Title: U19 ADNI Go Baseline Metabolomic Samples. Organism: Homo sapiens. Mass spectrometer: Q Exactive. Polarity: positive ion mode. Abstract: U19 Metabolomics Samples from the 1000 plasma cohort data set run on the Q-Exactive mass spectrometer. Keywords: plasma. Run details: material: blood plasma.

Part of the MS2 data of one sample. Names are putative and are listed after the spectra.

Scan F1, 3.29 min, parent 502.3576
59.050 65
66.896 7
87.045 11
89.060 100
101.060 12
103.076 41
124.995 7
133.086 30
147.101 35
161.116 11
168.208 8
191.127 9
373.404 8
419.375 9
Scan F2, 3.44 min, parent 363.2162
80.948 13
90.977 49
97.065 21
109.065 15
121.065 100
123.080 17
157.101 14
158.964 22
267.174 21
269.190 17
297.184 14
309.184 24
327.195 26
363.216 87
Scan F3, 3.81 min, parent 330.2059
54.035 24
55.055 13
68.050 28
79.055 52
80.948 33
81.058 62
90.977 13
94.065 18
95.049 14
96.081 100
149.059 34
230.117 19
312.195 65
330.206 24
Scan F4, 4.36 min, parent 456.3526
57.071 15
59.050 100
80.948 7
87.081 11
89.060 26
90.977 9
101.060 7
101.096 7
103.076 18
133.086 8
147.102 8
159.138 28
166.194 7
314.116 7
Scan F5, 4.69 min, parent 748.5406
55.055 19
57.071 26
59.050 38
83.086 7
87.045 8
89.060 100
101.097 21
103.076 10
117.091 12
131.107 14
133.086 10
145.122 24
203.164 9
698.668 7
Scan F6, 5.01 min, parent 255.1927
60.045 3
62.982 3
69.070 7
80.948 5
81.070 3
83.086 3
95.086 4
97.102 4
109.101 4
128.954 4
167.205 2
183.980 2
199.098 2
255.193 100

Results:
F1 (502.3576): C23H52NO10+; most likely C23H48O10 as [M+NH4]+. No structure assigned.
Candidates for C23H48O10 [M+NH4]+, with the chance of each: CCCCOCCOCCOCCOCCOCCOCCOCCOCCOCCOC 20%; other 80%
Fragment ions: 59.050 = C3H7O+; 87.045 = C4H7O2+; 89.060 = C4H9O2+; 101.060 = C5H9O2+; 103.076 = C5H11O2+; 133.086 = C6H13O3+; 147.101 = C7H15O3+; 161.116 = C8H17O3+; 191.127 = C9H19O4+
F2 (363.2162): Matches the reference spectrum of Hydrocortisone. Formula C21H30O5, ion [M+H]+, structure CC12CCC(=O)C=C1CCC1C2C(O)CC2(C)C1CCC2(O)C(=O)CO.
Fragment ions: 97.065 = C6H9O+; 109.065 = C7H9O+; 121.065 = C8H9O+; 123.080 = C8H11O+; 157.101 = C12H13+; 267.174 = C19H23O+ loss of C2H8O4; 269.190 = C19H25O+ loss of C2H6O4; 297.184 = C20H25O2+ loss of CH6O3; 309.184 = C21H25O2+ loss of 3 H2O; 327.195 = C21H27O3+ loss of 2 H2O; 363.216 = C21H31O5+ (precursor)
F3 (330.2059): C20H28NO3+; most likely C20H27NO3 as [M+H]+. No structure assigned.
Candidates for C20H27NO3 [M+H]+, with the chance of each: N-desethyloxybutynin, CCNCC#CCOC(=O)C(O)(c1ccccc1)C1CCCCC1 45%; CN(C)CC#CCOC(=O)C(O)(c1ccccc1)C1CCCCC1 11%; other 44%
Fragment ions: 54.035 = C3H4N+; 55.055 = C4H7+; 68.050 = C4H6N+; 79.055 = C6H7+; 94.065 = C6H8N+; 95.049 = C6H7O+; 96.081 = C6H10N+; 149.059 = C9H9O2+ loss of C11H19NO; 230.117 = C14H16NO2+ loss of C6H12O; 312.195 = C20H26NO2+ loss of H2O; 330.206 = C20H28NO3+ (precursor)
F4 (456.3526): C22H50NO8+; most likely C22H46O8 as [M+NH4]+. No structure assigned. Class: Organooxygen compounds.
Fragment ions: 57.071 = C4H9+; 59.050 = C3H7O+; 87.081 = C5H11O+; 89.060 = C4H9O2+; 101.060 = C5H9O2+; 101.096 = C6H13O+; 103.076 = C5H11O2+; 133.086 = C6H13O3+; 147.102 = C7H15O3+; 159.138 = C9H19O2+
F5 (748.5406): C36H78NO14+; most likely C36H74O14 as [M+NH4]+. No structure assigned.
Fragment ions: 55.055 = C4H7+; 57.071 = C4H9+; 59.050 = C3H7O+; 83.086 = C6H11+; 87.045 = C4H7O2+; 89.060 = C4H9O2+; 101.097 = C6H13O+; 103.076 = C5H11O2+; 117.091 = C6H13O2+; 131.107 = C7H15O2+; 133.086 = C6H13O3+; 145.122 = C8H17O2+; 203.164 = C11H23O3+
F6 (255.1927): C13H28NaO3+; most likely C13H28O3 as [M+Na]+. No structure assigned. Another ion of the same compound would help confirm this.
Fragment ions: 69.070 = C5H9+ loss of C8H19NaO3; 81.070 = C6H9+ loss of C7H19NaO3; 83.086 = C6H11+ loss of C7H17NaO3; 95.086 = C7H11+ loss of C6H17NaO3; 97.102 = C7H13+ loss of C6H15NaO3; 109.101 = C8H13+ loss of C5H15NaO3; 255.193 = C13H28NaO3+ (precursor)
